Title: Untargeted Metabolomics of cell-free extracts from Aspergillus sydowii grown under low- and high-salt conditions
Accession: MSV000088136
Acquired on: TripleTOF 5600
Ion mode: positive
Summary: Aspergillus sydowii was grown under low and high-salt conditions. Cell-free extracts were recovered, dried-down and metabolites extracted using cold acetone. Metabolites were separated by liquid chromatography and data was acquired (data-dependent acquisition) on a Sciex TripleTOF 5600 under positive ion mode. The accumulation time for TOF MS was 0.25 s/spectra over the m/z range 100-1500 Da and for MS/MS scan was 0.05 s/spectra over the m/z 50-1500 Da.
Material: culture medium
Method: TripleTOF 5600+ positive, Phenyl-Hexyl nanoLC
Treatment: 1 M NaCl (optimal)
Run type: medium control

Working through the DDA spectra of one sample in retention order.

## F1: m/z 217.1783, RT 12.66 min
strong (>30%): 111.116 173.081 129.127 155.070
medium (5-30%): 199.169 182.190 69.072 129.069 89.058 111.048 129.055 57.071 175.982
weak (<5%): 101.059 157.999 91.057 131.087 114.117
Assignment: C12H25O3+; most likely C12H24O3 as [M+H]+. No structure assigned.
Peak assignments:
199.169: C12H23O2+ (loss of H2O)
129.127: C8H17O+ (loss of C4H8O2)
111.116: C8H15+ (loss of C4H10O3)
101.059: C5H9O2+ (loss of C7H16O)
57.071: C4H9+ (loss of C8H16O3)
Candidates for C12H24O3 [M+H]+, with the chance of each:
0.20 CC(C)C(=O)OCC(C)(C)C(O)C(C)C
0.03 3-hydroxy-2,4,4-trimethylpentyl 2-methylpropanoate, CC(C)C(=O)OCC(C)C(O)C(C)(C)C
0.03 Propanoic acid, 2-methyl-, 2-ethyl-3-hydroxyhexyl ester, CCCC(O)C(CC)COC(=O)C(C)C
0.74 not listed

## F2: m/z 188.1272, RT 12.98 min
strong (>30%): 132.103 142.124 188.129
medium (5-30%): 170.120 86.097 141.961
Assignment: C9H18NO3+; most likely C9H17NO3 as [M+H]+. No structure assigned. Likely class: Carboxylic acids and derivatives.
Peak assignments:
188.129: precursor
142.124: C8H16NO+ (loss of CH2O2)
132.103: C6H14NO2+ (loss of C3H4O)
86.097: C5H12N+ (loss of C4H6O3)

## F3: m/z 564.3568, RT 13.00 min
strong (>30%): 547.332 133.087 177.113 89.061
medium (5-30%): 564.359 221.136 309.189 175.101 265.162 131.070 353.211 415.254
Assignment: Formula C24H50O13, ion [M+NH4]+. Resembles dodecaethylene glycol (OCCOCCOCCOCCOCCOCCOCCOCCOCCOCCOCCOCCO) but not peak for peak; possibly an isomer.
Peak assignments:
564.359: precursor
547.332: C24H51O13+ (loss of NH3)
309.189: C14H29O7+
265.162: C12H25O6+
221.136: C10H21O5+
177.113: C8H17O4+
133.087: C6H13O3+
131.070: C6H11O3+
89.061: C4H9O2+

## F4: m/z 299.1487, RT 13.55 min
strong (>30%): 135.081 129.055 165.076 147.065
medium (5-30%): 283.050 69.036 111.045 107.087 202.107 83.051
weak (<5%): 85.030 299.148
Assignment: C15H23O6+; most likely C15H22O6 as [M+H]+. No structure assigned.
Peak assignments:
299.148: precursor
165.076: C6H13O5+ (loss of C9H10O)
147.065: C6H11O4+ (loss of C9H12O2)
135.081: C9H11O+ (loss of C6H12O5)
129.055: C6H9O3+ (loss of C9H14O3)
111.045: C6H7O2+ (loss of C9H16O4)
107.087: C8H11+ (loss of C7H12O6)
85.030: C4H5O2+
83.051: C5H7O+
Candidates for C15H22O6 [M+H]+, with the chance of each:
0.07 Cc1ccc(C2OC(CO)C(O)C(C(O)CO)O2)cc1C
0.03 CCC1(c2ccccc2)OC(C(O)CO)C(C(O)CO)O1
0.90 not listed

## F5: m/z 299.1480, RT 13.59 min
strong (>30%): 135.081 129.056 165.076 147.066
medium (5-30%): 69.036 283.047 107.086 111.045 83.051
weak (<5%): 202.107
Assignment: C15H23O6+; most likely C15H22O6 as [M+H]+. No structure assigned.
Peak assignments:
165.076: C6H13O5+ (loss of C9H10O)
147.066: C6H11O4+ (loss of C9H12O2)
135.081: C9H11O+ (loss of C6H12O5)
129.056: C6H9O3+ (loss of C9H14O3)
111.045: C6H7O2+ (loss of C9H16O4)
107.086: C8H11+ (loss of C7H12O6)
Candidates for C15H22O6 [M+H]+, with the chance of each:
0.07 Cc1ccc(C2OC(CO)C(O)C(C(O)CO)O2)cc1C
0.03 CCC1(c2ccccc2)OC(C(O)CO)C(C(O)CO)O1
0.90 not listed

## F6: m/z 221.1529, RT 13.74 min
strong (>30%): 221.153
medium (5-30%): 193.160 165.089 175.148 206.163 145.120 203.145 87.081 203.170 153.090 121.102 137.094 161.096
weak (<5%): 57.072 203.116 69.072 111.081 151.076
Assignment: C14H21O2+; most likely C14H20O2 as [M+H]+. No structure assigned.
Peak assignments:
221.153: precursor
203.145: C14H19O+ (loss of H2O)
193.160: C13H21O+ (loss of CO)
175.148: C13H19+ (loss of CH2O2)
161.096: C11H13O+ (loss of C3H8O)
153.090: C9H13O2+ (loss of C5H8)
151.076: C9H11O2+ (loss of C5H10)
121.102: C9H13+ (loss of C5H8O2)
111.081: C7H11O+ (loss of C7H10O)
87.081: C5H11O+ (loss of C9H10O)
57.072: C4H9+ (loss of C10H12O2)
Candidates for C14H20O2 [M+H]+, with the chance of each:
0.16 2,6-Di-tert-butyl-1,4-benzoquinone, CC(C)(C)C1=CC(=O)C=C(C(C)(C)C)C1=O
0.11 3,5-Di-tert-butyl-o-benzoquinone, CC(C)(C)C1=CC(=O)C(=O)C(C(C)(C)C)=C1
0.05 CC(C)(C)C1=CC(=O)C(C(C)(C)C)=CC1=O
0.68 not listed

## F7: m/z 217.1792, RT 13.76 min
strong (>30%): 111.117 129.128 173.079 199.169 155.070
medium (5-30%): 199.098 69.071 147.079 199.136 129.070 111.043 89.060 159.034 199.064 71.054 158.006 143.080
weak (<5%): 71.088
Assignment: C12H25O3+; most likely C12H24O3 as [M+H]+. No structure assigned.
Peak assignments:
199.169: C12H23O2+ (loss of H2O)
129.128: C8H17O+ (loss of C4H8O2)
111.117: C8H15+ (loss of C4H10O3)
69.071: C5H9+ (loss of C7H16O3)
Candidates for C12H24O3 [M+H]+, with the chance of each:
0.20 CC(C)C(=O)OCC(C)(C)C(O)C(C)C
0.03 3-hydroxy-2,4,4-trimethylpentyl 2-methylpropanoate, CC(C)C(=O)OCC(C)C(O)C(C)(C)C
0.03 Propanoic acid, 2-methyl-, 2-ethyl-3-hydroxyhexyl ester, CCCC(O)C(CC)COC(=O)C(C)C
0.74 not listed

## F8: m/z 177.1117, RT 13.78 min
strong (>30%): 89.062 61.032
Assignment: Unknown.

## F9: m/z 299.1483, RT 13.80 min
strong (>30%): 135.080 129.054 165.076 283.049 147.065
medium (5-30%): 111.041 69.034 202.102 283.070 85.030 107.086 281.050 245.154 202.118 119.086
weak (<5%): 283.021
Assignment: C15H23O6+; most likely C15H22O6 as [M+H]+. No structure assigned.
Peak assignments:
165.076: C6H13O5+ (loss of C9H10O)
147.065: C6H11O4+ (loss of C9H12O2)
135.080: C9H11O+ (loss of C6H12O5)
129.054: C6H9O3+ (loss of C9H14O3)
119.086: C9H11+ (loss of C6H12O6)
107.086: C8H11+ (loss of C7H12O6)
85.030: C4H5O2+
69.034: C4H5O+
Candidates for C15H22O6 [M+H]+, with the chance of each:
0.07 Cc1ccc(C2OC(CO)C(O)C(C(O)CO)O2)cc1C
0.03 CCC1(c2ccccc2)OC(C(O)CO)C(C(O)CO)O1
0.90 not listed

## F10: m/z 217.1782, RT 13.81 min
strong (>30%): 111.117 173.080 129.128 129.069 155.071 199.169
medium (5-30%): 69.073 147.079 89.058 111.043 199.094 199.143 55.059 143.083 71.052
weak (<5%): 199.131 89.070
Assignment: C12H25O3+; most likely C12H24O3 as [M+H]+. No structure assigned.
Peak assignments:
199.169: C12H23O2+ (loss of H2O)
129.128: C8H17O+ (loss of C4H8O2)
111.117: C8H15+ (loss of C4H10O3)
Candidates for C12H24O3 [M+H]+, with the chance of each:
0.20 CC(C)C(=O)OCC(C)(C)C(O)C(C)C
0.03 3-hydroxy-2,4,4-trimethylpentyl 2-methylpropanoate, CC(C)C(=O)OCC(C)C(O)C(C)(C)C
0.03 Propanoic acid, 2-methyl-, 2-ethyl-3-hydroxyhexyl ester, CCCC(O)C(CC)COC(=O)C(C)C
0.74 not listed

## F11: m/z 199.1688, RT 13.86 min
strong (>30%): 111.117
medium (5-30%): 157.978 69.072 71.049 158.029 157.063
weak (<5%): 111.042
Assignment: Ion formula C12H23O2+; adduct and structure open.
Peak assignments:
111.117: C8H15+ (loss of C4H8O2)
71.049: C4H7O+ (loss of C8H16O)
69.072: C5H9+ (loss of C7H14O2)

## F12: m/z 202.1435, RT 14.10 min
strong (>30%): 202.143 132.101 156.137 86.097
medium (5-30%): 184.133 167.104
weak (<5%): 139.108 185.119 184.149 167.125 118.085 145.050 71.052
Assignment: Ion formula C10H20NO3+; adduct and structure open. Likely class: Carboxylic acids and derivatives.
Peak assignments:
202.143: precursor
185.119: C10H17O3+ (loss of NH3)
184.133: C10H18NO2+ (loss of H2O)
156.137: C9H18NO+ (loss of CH2O2)
132.101: C6H14NO2+ (loss of C4H6O)
118.085: C5H12NO2+ (loss of C5H8O)
86.097: C5H12N+ (loss of C5H8O3)

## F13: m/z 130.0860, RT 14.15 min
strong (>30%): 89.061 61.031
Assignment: Ion formula C6H12NO2+; adduct and structure open.
Peak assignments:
89.061: C4H9O2+ (loss of C2H3N)

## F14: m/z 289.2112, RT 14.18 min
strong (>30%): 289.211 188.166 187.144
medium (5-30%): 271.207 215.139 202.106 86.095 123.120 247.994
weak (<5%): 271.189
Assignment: C14H29N2O4+; most likely C14H28N2O4 as [M+H]+. No structure assigned. Likely class: Carboxylic acids and derivatives.
Peak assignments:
289.211: precursor
215.139: C10H19N2O3+ (loss of C4H10O)
202.106: C9H16NO4+ (loss of C5H13N)
188.166: C10H22NO2+ (loss of C4H7NO2)
187.144: C9H19N2O2+ (loss of C5H10O2)
86.095: C5H12N+

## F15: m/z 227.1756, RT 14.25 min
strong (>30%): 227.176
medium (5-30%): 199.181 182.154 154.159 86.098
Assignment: Ion formula C12H23N2O2+; adduct and structure open. Likely class: Carboxylic acids and derivatives. Possibly formed in the source.
Peak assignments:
227.176: precursor
199.181: C11H23N2O+ (loss of CO)
182.154: C11H20NO+ (loss of CH3NO)
154.159: C10H20N+ (loss of C2H3NO2)
86.098: C5H12N+ (loss of C7H11NO2)

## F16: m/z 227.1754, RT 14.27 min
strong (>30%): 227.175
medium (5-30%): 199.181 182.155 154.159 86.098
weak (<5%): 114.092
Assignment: Ion formula C12H23N2O2+; adduct and structure open. Likely class: Carboxylic acids and derivatives. Possibly formed in the source.
Peak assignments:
227.175: precursor
199.181: C11H23N2O+ (loss of CO)
182.155: C11H20NO+ (loss of CH3NO)
154.159: C10H20N+ (loss of C2H3NO2)
114.092: C6H12NO+ (loss of C6H11NO)
86.098: C5H12N+ (loss of C7H11NO2)

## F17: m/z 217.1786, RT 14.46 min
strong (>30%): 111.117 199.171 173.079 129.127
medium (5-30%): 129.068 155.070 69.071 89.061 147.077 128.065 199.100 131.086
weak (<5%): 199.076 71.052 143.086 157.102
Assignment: C12H25O3+; most likely C12H24O3 as [M+H]+. No structure assigned.
Peak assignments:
199.171: C12H23O2+ (loss of H2O)
129.127: C8H17O+ (loss of C4H8O2)
111.117: C8H15+ (loss of C4H10O3)
69.071: C5H9+ (loss of C7H16O3)
Candidates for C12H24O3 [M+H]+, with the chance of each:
0.20 CC(C)C(=O)OCC(C)(C)C(O)C(C)C
0.03 3-hydroxy-2,4,4-trimethylpentyl 2-methylpropanoate, CC(C)C(=O)OCC(C)C(O)C(C)(C)C
0.03 Propanoic acid, 2-methyl-, 2-ethyl-3-hydroxyhexyl ester, CCCC(O)C(CC)COC(=O)C(C)C
0.74 not listed

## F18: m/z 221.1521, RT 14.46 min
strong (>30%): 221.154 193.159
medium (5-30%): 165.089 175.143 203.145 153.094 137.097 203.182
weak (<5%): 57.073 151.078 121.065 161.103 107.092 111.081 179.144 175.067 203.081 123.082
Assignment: C14H21O2+; most likely C14H20O2 as [M+H]+. No structure assigned.
Peak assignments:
221.154: precursor
203.145: C14H19O+ (loss of H2O)
193.159: C13H21O+ (loss of CO)
179.144: C12H19O+ (loss of C2H2O)
165.089: C10H13O2+ (loss of C4H8)
137.097: C9H13O+ (loss of C5H8O)
123.082: C8H11O+ (loss of C6H10O)
121.065: C8H9O+ (loss of C6H12O)
111.081: C7H11O+ (loss of C7H10O)
Candidates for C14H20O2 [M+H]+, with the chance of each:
0.16 2,6-Di-tert-butyl-1,4-benzoquinone, CC(C)(C)C1=CC(=O)C=C(C(C)(C)C)C1=O
0.11 3,5-Di-tert-butyl-o-benzoquinone, CC(C)(C)C1=CC(=O)C(=O)C(C(C)(C)C)=C1
0.05 CC(C)(C)C1=CC(=O)C(C(C)(C)C)=CC1=O
0.68 not listed

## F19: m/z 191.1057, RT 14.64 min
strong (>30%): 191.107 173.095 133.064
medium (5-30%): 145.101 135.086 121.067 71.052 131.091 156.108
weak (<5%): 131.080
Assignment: C12H15O2+; most likely C12H14O2 as [M+H]+. No structure assigned.
Peak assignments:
191.107: precursor
173.095: C12H13O+ (loss of H2O)
145.101: C11H13+ (loss of CH2O2)
133.064: C9H9O+ (loss of C3H6O)
121.067: C8H9O+ (loss of C4H6O)
Candidates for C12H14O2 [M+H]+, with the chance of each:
0.13 1-phenylhexane-1,5-dione, CC(=O)CCCC(=O)c1ccccc1
0.87 not listed

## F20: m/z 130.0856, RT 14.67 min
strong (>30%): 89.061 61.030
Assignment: Ion formula C6H12NO2+; adduct and structure open.
Peak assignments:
89.061: C4H9O2+ (loss of C2H3N)

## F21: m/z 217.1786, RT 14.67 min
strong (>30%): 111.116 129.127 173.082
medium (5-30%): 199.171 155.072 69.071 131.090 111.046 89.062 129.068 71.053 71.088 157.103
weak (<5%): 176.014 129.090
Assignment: C12H25O3+; most likely C12H24O3 as [M+H]+. No structure assigned.
Peak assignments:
199.171: C12H23O2+ (loss of H2O)
129.127: C8H17O+ (loss of C4H8O2)
129.090: C7H13O2+ (loss of C5H12O)
111.116: C8H15+ (loss of C4H10O3)
69.071: C5H9+ (loss of C7H16O3)
Candidates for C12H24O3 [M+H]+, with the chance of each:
0.20 CC(C)C(=O)OCC(C)(C)C(O)C(C)C
0.03 3-hydroxy-2,4,4-trimethylpentyl 2-methylpropanoate, CC(C)C(=O)OCC(C)C(O)C(C)(C)C
0.03 Propanoic acid, 2-methyl-, 2-ethyl-3-hydroxyhexyl ester, CCCC(O)C(CC)COC(=O)C(C)C
0.74 not listed

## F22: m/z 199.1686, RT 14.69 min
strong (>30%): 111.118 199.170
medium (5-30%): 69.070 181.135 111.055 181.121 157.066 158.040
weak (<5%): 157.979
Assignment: Ion formula C12H23O2+; adduct and structure open.
Peak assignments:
199.170: precursor
111.118: C8H15+ (loss of C4H8O2)
69.070: C5H9+ (loss of C7H14O2)

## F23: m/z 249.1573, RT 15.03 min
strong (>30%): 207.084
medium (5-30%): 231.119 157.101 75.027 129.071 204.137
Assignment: Unknown.

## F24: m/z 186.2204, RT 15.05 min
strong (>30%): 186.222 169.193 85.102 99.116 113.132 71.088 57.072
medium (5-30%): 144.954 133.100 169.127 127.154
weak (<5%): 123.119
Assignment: Ion formula C12H28N+; adduct and structure open.
Peak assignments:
186.222: precursor
169.193: C12H25+ (loss of NH3)
113.132: C8H17+ (loss of C4H11N)
99.116: C7H15+ (loss of C5H13N)
85.102: C6H13+ (loss of C6H15N)

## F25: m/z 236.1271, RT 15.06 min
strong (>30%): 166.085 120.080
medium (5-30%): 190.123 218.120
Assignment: Phe-C4:0, C13H17NO3, [M+H]+, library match (level 2). SMILES CCCC(=O)NC(Cc1ccccc1)C(=O)O.
Peak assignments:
190.123: C12H16NO+ (loss of CH2O2)
166.085: C9H12NO2+ (*NC(Cc1ccccc1)C(=O)O)
120.080: C8H10N+ phenylalanine immonium

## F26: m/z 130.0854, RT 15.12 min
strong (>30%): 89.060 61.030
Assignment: Ion formula C6H12NO2+; adduct and structure open.
Peak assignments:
89.060: C4H9O2+ (loss of C2H3N)
61.030: C2H5O2+ (loss of C4H7N)

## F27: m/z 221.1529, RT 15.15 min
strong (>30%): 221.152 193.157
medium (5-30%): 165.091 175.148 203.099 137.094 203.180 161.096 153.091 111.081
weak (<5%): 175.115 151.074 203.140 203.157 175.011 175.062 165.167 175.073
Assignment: C14H21O2+; most likely C14H20O2 as [M+H]+. No structure assigned.
Peak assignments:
221.152: precursor
193.157: C13H21O+ (loss of CO)
175.148: C13H19+ (loss of CH2O2)
165.091: C10H13O2+ (loss of C4H8)
161.096: C11H13O+ (loss of C3H8O)
153.091: C9H13O2+ (loss of C5H8)
151.074: C9H11O2+ (loss of C5H10)
137.094: C9H13O+ (loss of C5H8O)
111.081: C7H11O+ (loss of C7H10O)
Candidates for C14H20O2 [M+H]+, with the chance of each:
0.16 2,6-Di-tert-butyl-1,4-benzoquinone, CC(C)(C)C1=CC(=O)C=C(C(C)(C)C)C1=O
0.11 3,5-Di-tert-butyl-o-benzoquinone, CC(C)(C)C1=CC(=O)C(=O)C(C(C)(C)C)=C1
0.05 CC(C)(C)C1=CC(=O)C(C(C)(C)C)=CC1=O
0.68 not listed

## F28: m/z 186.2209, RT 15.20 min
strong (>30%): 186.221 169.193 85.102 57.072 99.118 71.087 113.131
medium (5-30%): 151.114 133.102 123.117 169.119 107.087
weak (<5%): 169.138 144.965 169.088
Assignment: Ion formula C12H28N+; adduct and structure open.
Peak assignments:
186.221: precursor
169.193: C12H25+ (loss of NH3)
113.131: C8H17+ (loss of C4H11N)
99.118: C7H15+ (loss of C5H13N)
85.102: C6H13+ (loss of C6H15N)
71.087: C5H11+ (loss of C7H17N)

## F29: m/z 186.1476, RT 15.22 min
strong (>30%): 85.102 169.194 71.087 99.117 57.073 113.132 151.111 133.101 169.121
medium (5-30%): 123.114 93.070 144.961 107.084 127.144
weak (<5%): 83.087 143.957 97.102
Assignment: Ion formula C10H20NO2+; adduct and structure open.
Peak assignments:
169.121: C10H17O2+ (loss of NH3)
151.111: C10H15O+ (loss of H2O + NH3)
133.101: C10H13+ (loss of 2 H2O + NH3)
113.132: C8H17+ (loss of C2H3NO2)
107.084: C8H11+ (loss of C2H9NO2)
99.117: C7H15+ (loss of C3H5NO2)
97.102: C7H13+ (loss of C3H7NO2)
93.070: C7H9+ (loss of C3H11NO2)
85.102: C6H13+ (loss of C4H7NO2)
83.087: C6H11+ (loss of C4H9NO2)
71.087: C5H11+ (loss of C5H9NO2)
